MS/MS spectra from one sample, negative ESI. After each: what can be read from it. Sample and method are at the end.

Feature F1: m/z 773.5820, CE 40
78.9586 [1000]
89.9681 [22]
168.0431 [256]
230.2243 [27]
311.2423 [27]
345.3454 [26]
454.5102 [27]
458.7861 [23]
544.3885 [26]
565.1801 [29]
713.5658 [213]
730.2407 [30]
Likely formula C41H81N2O6P ([M+HCOO]-, ion C42H82N2O8P-). RT = 13.4 min.
Annotated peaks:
- 78.9586: O3P-
- 168.0431: C4H11NO4P-

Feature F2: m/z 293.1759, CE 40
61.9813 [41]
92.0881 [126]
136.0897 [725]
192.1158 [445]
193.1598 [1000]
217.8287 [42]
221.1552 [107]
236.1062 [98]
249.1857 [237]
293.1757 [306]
Ion formula C17H25O4-; adduct and structure open. RT = 12.9 min.
Annotated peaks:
- 136.0897: C9H12O-•
- 192.1158: C12H16O2-•
- 193.1598: C13H21O-
- 221.1552: C14H21O2- loss of C3H4O2
- 249.1857: C16H25O2- loss of CO2
- 293.1757: C17H25O4- (precursor)

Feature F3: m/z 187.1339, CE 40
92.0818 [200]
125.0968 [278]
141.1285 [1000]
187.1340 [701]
Ion formula C10H19O3-; adduct and structure open. RT = 12.0 min.
Annotated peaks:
- 125.0968: C8H13O- loss of C2H6O2
- 141.1285: C9H17O- loss of CH2O2
- 187.1340: C10H19O3- (precursor)

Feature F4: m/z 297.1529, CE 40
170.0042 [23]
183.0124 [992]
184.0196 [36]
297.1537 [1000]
Likely formula C16H26O3S ([M-H]-, ion C16H25O3S-). Likely class: Benzene and substituted derivatives. RT = 13.0 min.
Ranked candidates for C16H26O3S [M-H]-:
- 4-decan-3-ylbenzenesulfonic acid, CCCCCCCC(CC)c1ccc(S(=O)(=O)O)cc1 (19%)
- 4-decan-2-ylbenzenesulfonic acid, CCCCCCCCC(C)c1ccc(S(=O)(=O)O)cc1 (7%)
- 4-decylbenzenesulfonic acid, CCCCCCCCCCc1ccc(S(=O)(=O)O)cc1 (5%)
- 4-decan-5-ylbenzenesulfonic acid, CCCCCC(CCCC)c1ccc(S(=O)(=O)O)cc1 (4%)
- C10-LAS, CCCCCCC(CCC)c1ccc(S(=O)(=O)O)cc1 (4%)
- something else (61%)
Annotated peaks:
- 183.0124: C8H7O3S-
- 297.1537: C16H25O3S- (precursor)

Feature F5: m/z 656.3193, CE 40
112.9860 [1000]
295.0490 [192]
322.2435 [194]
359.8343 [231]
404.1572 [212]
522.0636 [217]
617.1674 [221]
No confident match or formula. RT = 13.2 min

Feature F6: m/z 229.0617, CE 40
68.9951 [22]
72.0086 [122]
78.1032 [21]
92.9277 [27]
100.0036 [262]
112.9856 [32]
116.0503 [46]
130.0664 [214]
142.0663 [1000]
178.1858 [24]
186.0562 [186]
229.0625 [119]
Likely formula C12H10N2O3 ([M-H]-, ion C12H9N2O3-). Likely class: Indoles and derivatives. RT = 11.5 min.
Ranked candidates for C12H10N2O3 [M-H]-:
- 3-(1H-indol-3-yl)-2-isocyanatopropanoic acid, O=C=NC(Cc1c[nH]c2ccccc12)C(=O)O (48%)
- O=c1[nH]c(Cc2c[nH]c3ccccc23)c(O)o1 (in silico) (3%)
- 5-hydroxy-4-(1H-indol-2-ylmethyl)-3H-1,3-oxazol-2-one, O=c1[nH]c(Cc2cc3ccccc3[nH]2)c(O)o1 (3%)
- something else (46%)
Annotated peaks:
- 72.0086: C2H2NO2-
- 100.0036: C3H2NO3-
- 116.0503: C8H6N-
- 130.0664: C9H8N- loss of C3HNO3
- 142.0663: C10H8N- loss of C2HNO3
- 186.0562: C11H8NO2- loss of HNCO
- 229.0625: C12H9N2O3- (precursor)

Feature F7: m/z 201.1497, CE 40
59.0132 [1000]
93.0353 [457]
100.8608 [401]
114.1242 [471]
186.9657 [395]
Ion formula C11H21O3-; adduct and structure open. RT = 12.0 min.
Annotated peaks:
- 59.0132: C2H3O2-
- 93.0353: C6H5O-

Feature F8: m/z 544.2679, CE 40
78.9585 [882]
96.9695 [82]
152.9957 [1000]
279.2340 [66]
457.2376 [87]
Lipid LPS 20:4 (C26H44NO9P, [M-H]-); chains and positions are not fixed. RT = 12.9 min.
Annotated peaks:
- 78.9585: O3P-
- 96.9695: H2O4P-
- 152.9957: C3H6O5P-
- 279.2340: C18H31O2-
- 457.2376: C23H38O7P- loss of C3H5NO2

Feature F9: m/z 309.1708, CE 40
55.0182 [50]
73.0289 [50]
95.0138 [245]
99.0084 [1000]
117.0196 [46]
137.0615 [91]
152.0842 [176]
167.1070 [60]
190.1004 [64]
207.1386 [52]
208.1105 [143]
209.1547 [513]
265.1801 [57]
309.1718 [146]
Ion formula C17H25O5-; adduct and structure open. RT = 12.0 min.
Annotated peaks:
- 55.0182: C3H3O-
- 73.0289: C3H5O2-
- 95.0138: C5H3O2-
- 99.0084: C4H3O3-
- 117.0196: C4H5O4-
- 137.0615: C8H9O2-
- 152.0842: C9H12O2-•
- 167.1070: C10H15O2-
- 207.1386: C13H19O2-
- 208.1105: C12H16O3-•
- 209.1547: C13H21O2-
- 265.1801: C16H25O3- loss of CO2
- 309.1718: C17H25O5- (precursor)

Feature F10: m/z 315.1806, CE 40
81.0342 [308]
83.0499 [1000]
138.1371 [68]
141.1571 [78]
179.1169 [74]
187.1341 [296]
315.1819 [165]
Likely formula C16H28O6 ([M-H]-, ion C16H27O6-). Likely class: Fatty Acyls. RT = 11.5 min.
Ranked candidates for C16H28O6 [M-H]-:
- O=C(O)CCCCCCCCCOC(=O)CCCCC(=O)O (in silico) (16%)
- something else (84%)
Annotated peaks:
- 81.0342: C5H5O-
- 83.0499: C5H7O-
- 187.1341: C10H19O3-
- 315.1819: C16H27O6- (precursor)

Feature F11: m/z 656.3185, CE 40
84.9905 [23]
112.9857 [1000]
Ion formula C30H52NNaO11P-; adduct and structure open. This ion alone may not settle the call. RT = 13.0 min.
Annotated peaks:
- 112.9857: C2H2NaO4-

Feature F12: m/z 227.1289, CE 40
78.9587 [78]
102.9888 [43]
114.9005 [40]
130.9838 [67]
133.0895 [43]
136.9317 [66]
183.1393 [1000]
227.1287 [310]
Likely formula C12H20O4 ([M-H]-, ion C12H19O4-). RT = 11.3 min.
Annotated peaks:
- 183.1393: C11H19O2- loss of CO2
- 227.1287: C12H19O4- (precursor)

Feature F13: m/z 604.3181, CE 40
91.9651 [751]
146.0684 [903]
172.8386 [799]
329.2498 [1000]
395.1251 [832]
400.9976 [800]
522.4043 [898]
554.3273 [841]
No annotation. RT = 13.4 min

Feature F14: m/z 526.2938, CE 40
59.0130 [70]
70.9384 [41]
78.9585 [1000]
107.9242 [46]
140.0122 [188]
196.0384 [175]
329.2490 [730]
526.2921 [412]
[M-H]- of LPE 22:5, C27H46NO7P (rule-based lipid annotation). RT = 13.3 min.
Annotated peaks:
- 59.0130: C2H3O2-
- 78.9585: O3P-
- 140.0122: C2H7NO4P-
- 196.0384: C5H11NO5P-
- 329.2490: C22H33O2-
- 526.2921: C27H45NO7P- (precursor)

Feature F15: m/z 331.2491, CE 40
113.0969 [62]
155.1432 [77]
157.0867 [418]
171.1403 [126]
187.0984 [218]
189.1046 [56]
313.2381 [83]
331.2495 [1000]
Likely formula C18H36O5 ([M-H]-, ion C18H35O5-). Likely class: Fatty Acyls. RT = 11.9 min.
Annotated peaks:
- 113.0969: C7H13O-
- 155.1432: C10H19O-
- 157.0867: C8H13O3-
- 187.0984: C9H15O4-
- 313.2381: C18H33O4- loss of H2O
- 331.2495: C18H35O5- (precursor)

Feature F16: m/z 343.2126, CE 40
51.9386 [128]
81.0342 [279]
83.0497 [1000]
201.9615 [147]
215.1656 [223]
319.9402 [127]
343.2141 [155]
Likely formula C18H32O6 ([M-H]-, ion C18H31O6-). RT = 12.3 min.
Ranked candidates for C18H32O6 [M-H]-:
- O=C(O)CCCCCCCCCCCOC(=O)CCCCC(=O)O (in silico) (16%)
- something else (84%)
Annotated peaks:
- 81.0342: C5H5O-
- 83.0497: C5H7O-
- 215.1656: C12H23O3-
- 343.2141: C18H31O6- (precursor)

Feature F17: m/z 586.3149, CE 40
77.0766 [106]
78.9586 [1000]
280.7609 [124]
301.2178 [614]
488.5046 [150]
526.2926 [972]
LPC 20:5, C28H48NO7P, [M+HCOO]-; lysophosphatidylcholine by its class-specific fragments. RT = 12.7 min.
Annotated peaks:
- 78.9586: O3P-
- 301.2178: C20H29O2-
- 526.2926: C27H45NO7P- loss of C2H4O2

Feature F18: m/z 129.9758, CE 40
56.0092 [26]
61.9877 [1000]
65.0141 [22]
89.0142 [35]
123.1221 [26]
No annotation. RT = 11.3 min

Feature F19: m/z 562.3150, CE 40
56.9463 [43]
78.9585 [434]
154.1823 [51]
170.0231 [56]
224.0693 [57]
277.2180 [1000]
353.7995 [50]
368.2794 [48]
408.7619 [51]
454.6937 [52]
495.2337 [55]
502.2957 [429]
Fragments are those of a lysophosphatidylcholine. Mass fits LPC 18:3, C26H48NO7P, as [M+HCOO]-. RT = 12.7 min.
Annotated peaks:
- 78.9585: O3P-
- 170.0231: C3H9NO5P-
- 224.0693: C7H15NO5P-
- 277.2180: C18H29O2-

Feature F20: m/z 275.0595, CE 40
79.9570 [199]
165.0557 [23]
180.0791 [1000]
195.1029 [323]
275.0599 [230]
Likely formula C11H16O6S ([M-H]-, ion C11H15O6S-). RT = 11.3 min.
Annotated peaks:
- 180.0791: C10H12O3-•
- 195.1029: C11H15O3- loss of SO3
- 275.0599: C11H15O6S- (precursor)

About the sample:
Organism or sample type: Canis lupus familiaris
Mass spectrometer: Thermo Q Exactive Orbitrap
Material: serum
Sample: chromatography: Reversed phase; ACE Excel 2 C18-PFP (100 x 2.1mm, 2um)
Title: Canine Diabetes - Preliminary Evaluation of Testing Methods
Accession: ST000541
